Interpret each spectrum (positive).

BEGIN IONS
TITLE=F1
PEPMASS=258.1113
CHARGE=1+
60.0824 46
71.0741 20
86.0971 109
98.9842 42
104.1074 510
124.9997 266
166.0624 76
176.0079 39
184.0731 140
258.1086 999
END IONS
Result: C8H20NO6P, seen as [M+H]+. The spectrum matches Glycero-3-phosphocholine, O(CC[N+](C)(C)C)P(=O)([O-])OCC(O)CO (MSI level 2). RT 0.4 min.

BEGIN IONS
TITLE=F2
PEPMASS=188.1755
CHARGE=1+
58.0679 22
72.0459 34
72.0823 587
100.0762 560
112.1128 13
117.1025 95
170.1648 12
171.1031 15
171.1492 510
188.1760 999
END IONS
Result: Assigned ions: 171.1492 C9H19N2O+, 100.0762 C5H10NO+. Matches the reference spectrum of N1-Acetylspermidine. Formula C9H21N3O, ion [M+H]+, structure CC(=O)NCCCNCCCCN. RT 0.5 min.

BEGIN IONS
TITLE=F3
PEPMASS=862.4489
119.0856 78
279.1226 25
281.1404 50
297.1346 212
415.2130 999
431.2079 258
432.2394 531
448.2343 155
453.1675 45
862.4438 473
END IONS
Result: No confident match or formula. RT 0.7 min.

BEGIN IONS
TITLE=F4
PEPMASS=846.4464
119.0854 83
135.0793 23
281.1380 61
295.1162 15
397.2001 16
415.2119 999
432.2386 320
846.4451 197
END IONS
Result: No confident match or formula. RT 0.8 min.

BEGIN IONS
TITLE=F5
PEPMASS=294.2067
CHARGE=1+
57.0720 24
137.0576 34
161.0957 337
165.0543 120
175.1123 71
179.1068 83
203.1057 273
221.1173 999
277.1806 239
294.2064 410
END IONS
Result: Composition C17H28NO3+; not identified further. RT 0.9 min.

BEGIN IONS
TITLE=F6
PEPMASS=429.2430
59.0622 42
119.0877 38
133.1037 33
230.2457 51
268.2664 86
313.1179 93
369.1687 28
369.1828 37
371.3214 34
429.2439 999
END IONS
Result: Unknown. RT 1.1 min.

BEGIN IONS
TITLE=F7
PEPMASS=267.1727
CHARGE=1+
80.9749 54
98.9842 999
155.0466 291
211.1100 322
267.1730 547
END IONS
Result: Fragments: 211.1100 C8H20O4P+, 155.0466 C4H12O4P+, 98.9842 H4O4P+. Tributyl phosphate, CCCCOP(=O)(OCCCC)OCCCC; C12H27O4P, [M+H]+. No standard was run. RT 1.1 min.
Structure candidates for C12H27O4P [M+H]+, most likely first: Tributyl phosphate, CCCCOP(=O)(OCCCC)OCCCC: 0.92 | other: 0.08

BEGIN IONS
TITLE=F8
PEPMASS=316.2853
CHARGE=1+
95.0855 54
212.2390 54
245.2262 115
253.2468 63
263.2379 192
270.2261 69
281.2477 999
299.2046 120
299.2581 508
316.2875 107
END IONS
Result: Fragment formulas: 299.2581 C18H35O3+, 281.2477 C18H33O2+, 263.2379 C18H31O+, 245.2262 C18H29+. Ion C18H38NO3+, likely [M+NH4]+ of C18H34O3; structure open. RT 1.1 min.
Structure candidates for C18H34O3 [M+NH4]+, most likely first: 10-Oxooctadecanoic acid, CCCCCCCCC(=O)CCCCCCCCC(=O)O: 0.19 | FA 18:1+1O, CCCCCCCCC1OC1CCCCCCCC(=O)O: 0.13 | 9-Oxooctadecanoic acid, CCCCCCCCCC(=O)CCCCCCCC(=O)O: 0.10 | 8-oxo-octadecanoic acid, CCCCCCCCCCC(=O)CCCCCCC(=O)O: 0.03 | 12-Oxooctadecanoic acid, CCCCCCC(=O)CCCCCCCCCCC(=O)O: 0.03 | other: 0.52

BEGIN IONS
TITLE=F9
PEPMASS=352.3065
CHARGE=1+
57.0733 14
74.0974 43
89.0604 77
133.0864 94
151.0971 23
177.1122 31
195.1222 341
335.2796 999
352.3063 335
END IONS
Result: Fragments: 335.2796 C18H39O5+, 195.1222 C8H19O5+. Ion C18H42NO5+, likely [M+NH4]+ of C18H38O5; structure open. RT 1.2 min.
Structure candidates for C18H38O5 [M+NH4]+, most likely first: 2-[2-[2-(2-decoxyethoxy)ethoxy]ethoxy]ethanol, CCCCCCCCCCOCCOCCOCCOCCO: 0.49 | 2-[2-[2-[2-(8-methylnonoxy)ethoxy]ethoxy]ethoxy]ethanol, CC(C)CCCCCCCOCCOCCOCCOCCO: 0.04 | other: 0.47

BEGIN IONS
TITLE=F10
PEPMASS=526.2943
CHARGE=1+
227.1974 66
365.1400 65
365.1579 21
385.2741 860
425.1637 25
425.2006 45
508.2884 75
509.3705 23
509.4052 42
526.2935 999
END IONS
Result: Level 3: LPE 22:6 | C27H44NO7P | [M+H]+. The chain is known only by its carbons and double bonds. RT 1.2 min.

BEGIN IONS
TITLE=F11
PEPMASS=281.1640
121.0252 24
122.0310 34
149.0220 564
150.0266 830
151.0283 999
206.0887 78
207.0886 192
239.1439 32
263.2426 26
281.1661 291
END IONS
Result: No annotation. RT 1.2 min.

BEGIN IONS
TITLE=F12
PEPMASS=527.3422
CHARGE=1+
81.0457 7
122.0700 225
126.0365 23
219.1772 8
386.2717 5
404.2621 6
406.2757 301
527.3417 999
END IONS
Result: Ion C30H47N4O2S+, likely [M]+ of C30H47N4O2S; structure open. RT 1.4 min.
Structure candidates for C30H47N4O2S [M]+, most likely first: CCCCCC=CCC=CCCCCCCCC(=O)OCCc1sc[n+](Cc2cnc(C)nc2N)c1C (in silico): 0.13 | CCCCCC=CCC=CCCCCCCCC(=O)Nc1nc(C)ncc1C[n+]1csc(CCO)c1C (in silico): 0.06 | other: 0.81

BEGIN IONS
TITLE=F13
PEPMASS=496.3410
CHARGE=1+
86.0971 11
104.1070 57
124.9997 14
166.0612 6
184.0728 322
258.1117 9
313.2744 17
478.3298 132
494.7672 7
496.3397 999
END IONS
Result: Fragments are those of a lysophosphatidylcholine. Mass fits LPC 16:0, C24H50NO7P, as [M+H]+. RT 1.5 min.

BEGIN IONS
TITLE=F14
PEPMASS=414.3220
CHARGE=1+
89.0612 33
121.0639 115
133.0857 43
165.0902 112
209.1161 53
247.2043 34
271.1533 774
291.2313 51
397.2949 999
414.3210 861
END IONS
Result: Assigned ions: 397.2949 C23H41O5+, 271.1533 C14H23O5+, 121.0639 C8H9O+. Composition C23H44NO5+; not identified further. RT 1.6 min.

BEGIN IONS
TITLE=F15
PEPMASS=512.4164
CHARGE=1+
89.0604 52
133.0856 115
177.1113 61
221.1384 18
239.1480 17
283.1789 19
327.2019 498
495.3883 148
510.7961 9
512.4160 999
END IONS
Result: Main product ions: 495.3883 C26H55O8+, 327.2019 C14H31O8+, 177.1113 C8H17O4+, 133.0856 C6H13O3+, 89.0604 C4H9O2+. Ion C26H58NO8+, likely [M+NH4]+ of C26H54O8; structure open. Class: Organooxygen compounds. RT 1.6 min.
Structure candidates for C26H54O8 [M+NH4]+, most likely first: Dodecylheptaglycol, CCCCCCCCCCCCOCCOCCOCCOCCOCCOCCOCCO: 0.18 | CCCCCCCCCCC(C)OCCOCCOCCOCCOCCOCCOCCO (in silico): 0.07 | CCCCCCCC(CCCC)OCCOCCOCCOCCOCCOCCOCCO: 0.06 | other: 0.69

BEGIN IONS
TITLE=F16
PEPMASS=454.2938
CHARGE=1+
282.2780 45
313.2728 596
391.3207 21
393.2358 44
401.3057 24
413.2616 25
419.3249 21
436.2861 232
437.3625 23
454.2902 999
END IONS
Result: Fragments are those of a lysophosphatidylethanolamine. Mass fits LPE 16:0, C21H44NO7P, as [M+H]+. RT 1.6 min.

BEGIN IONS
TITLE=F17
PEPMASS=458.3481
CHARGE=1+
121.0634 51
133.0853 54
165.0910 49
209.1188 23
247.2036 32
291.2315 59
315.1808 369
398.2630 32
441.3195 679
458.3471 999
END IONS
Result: Assigned ions: 441.3195 C25H45O6+, 315.1808 C16H27O6+, 165.0910 C10H13O2+. Ion C25H48NO6+, likely [M+NH4]+ of C25H44O6; structure open. RT 1.6 min.
Structure candidates for C25H44O6 [M+NH4]+, most likely first: CCCCCCC(C)(C)c1ccc(OCCOCCOCCOCCOCCO)cc1: 0.50 | CCCCCCCCCc1ccc(OCCOCCOCCOCCOCCO)cc1: 0.06 | CCC(C)CCC(CC)c1ccc(OCCOCCOCCOCCOCCO)cc1: 0.04 | CCCCCC(C)(CC)c1ccc(OCCOCCOCCOCCOCCO)cc1: 0.04 | other: 0.36

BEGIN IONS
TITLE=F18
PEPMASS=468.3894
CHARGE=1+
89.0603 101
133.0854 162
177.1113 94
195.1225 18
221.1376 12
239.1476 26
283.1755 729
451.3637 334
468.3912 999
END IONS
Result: Ion C24H54NO7+, likely [M+NH4]+ of C24H50O7; structure open. Class: Organooxygen compounds. RT 1.7 min.
Structure candidates for C24H50O7 [M+NH4]+, most likely first: Hexaethylene glycol monododecyl ether, CCCCCCCCCCCCOCCOCCOCCOCCOCCOCCO: 0.45 | CCCCCCCCCCC(C)OCCOCCOCCOCCOCCOCCO (in silico): 0.04 | CCCCCCCC(CCCC)OCCOCCOCCOCCOCCOCCO: 0.03 | other: 0.48

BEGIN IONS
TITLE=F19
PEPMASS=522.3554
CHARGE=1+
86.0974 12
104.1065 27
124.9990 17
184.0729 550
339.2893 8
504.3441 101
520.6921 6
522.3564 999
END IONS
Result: LPC 18:1, C26H52NO7P, [M+H]+; lysophosphatidylcholine by its class-specific fragments. RT 1.7 min.

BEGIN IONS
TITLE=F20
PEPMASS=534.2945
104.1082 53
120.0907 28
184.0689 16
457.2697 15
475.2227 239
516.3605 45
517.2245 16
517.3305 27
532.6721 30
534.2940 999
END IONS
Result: No confident match or formula. RT 1.7 min.

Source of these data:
Source: Homo sapiens
Study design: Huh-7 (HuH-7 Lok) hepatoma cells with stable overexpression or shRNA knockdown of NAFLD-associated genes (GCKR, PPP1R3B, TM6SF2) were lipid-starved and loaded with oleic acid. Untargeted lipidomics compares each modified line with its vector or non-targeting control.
Sample: medium: delipidated serum DMEM; genotype: PPP1R3B overexpression; material: cultured hepatoma cells; method: positive mode QTOF lipidomics; treatment: oleic acid 200 uM; strain: HuH-7 Lok; time: 24 h
Study: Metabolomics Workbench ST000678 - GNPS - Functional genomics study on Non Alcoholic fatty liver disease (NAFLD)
Tags: Metabolomics Workbench, ST000678, MS analysis
